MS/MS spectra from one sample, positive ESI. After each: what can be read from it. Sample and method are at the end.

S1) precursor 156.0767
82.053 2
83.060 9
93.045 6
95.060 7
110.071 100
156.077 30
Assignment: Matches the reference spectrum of histidine. Formula C6H9N3O2, ion [M+H]+, structure NC(Cc1cnc[nH]1)C(=O)O. Belongs to Organic acids and derivatives / Carboxylic acids and derivatives.
Peak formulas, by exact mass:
- 83.060: C4H7N2+ from *Cc1cnc[nH]1
- 93.045: C5H5N2+
- 95.060: C5H7N2+
- 110.071: C5H8N3+ histidine immonium
- 156.077: C6H10N3O2+ (precursor)

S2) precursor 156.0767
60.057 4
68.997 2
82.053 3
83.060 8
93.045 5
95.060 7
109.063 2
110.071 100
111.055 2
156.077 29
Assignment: C6H9N3O2, seen as [M+H]+. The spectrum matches histidine, NC(Cc1cnc[nH]1)C(=O)O (MSI level 2). Compound class: Organic acids and derivatives / Carboxylic acids and derivatives.
Peak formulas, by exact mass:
- 83.060: C4H7N2+ from *Cc1cnc[nH]1
- 93.045: C5H5N2+
- 95.060: C5H7N2+
- 110.071: C5H8N3+ histidine immonium
- 156.077: C6H10N3O2+ (precursor)

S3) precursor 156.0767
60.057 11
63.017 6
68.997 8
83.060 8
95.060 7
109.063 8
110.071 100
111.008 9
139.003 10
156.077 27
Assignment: Level 3: C6H9N3O2 | [M+H]+ | histidine or isomer | NC(Cc1cnc[nH]1)C(=O)O. Class: Carboxylic acids and derivatives.
Peak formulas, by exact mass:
- 83.060: C4H7N2+
- 95.060: C5H7N2+
- 110.071: C5H8N3+
- 156.077: C6H10N3O2+ (precursor)

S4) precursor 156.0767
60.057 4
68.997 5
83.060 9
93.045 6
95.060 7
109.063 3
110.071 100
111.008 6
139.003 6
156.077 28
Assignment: Neutral formula C6H9N3O2 ([M+H]+); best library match histidine, SMILES NC(Cc1cnc[nH]1)C(=O)O. Compound class: Organic acids and derivatives > Carboxylic acids and derivatives.
Peak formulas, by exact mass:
- 83.060: C4H7N2+ from *Cc1cnc[nH]1
- 93.045: C5H5N2+
- 95.060: C5H7N2+
- 110.071: C5H8N3+ histidine immonium
- 156.077: C6H10N3O2+ (precursor)

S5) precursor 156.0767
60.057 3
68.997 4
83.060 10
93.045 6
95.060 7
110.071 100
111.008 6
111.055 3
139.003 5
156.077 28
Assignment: Composition C6H10N3O2+; not identified further. Likely class: Carboxylic acids and derivatives. (p = 1.00).
Peak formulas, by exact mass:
- 68.997: C3HO2+
- 83.060: C4H7N2+
- 93.045: C5H5N2+
- 95.060: C5H7N2+
- 110.071: C5H8N3+
- 156.077: C6H10N3O2+ (precursor)
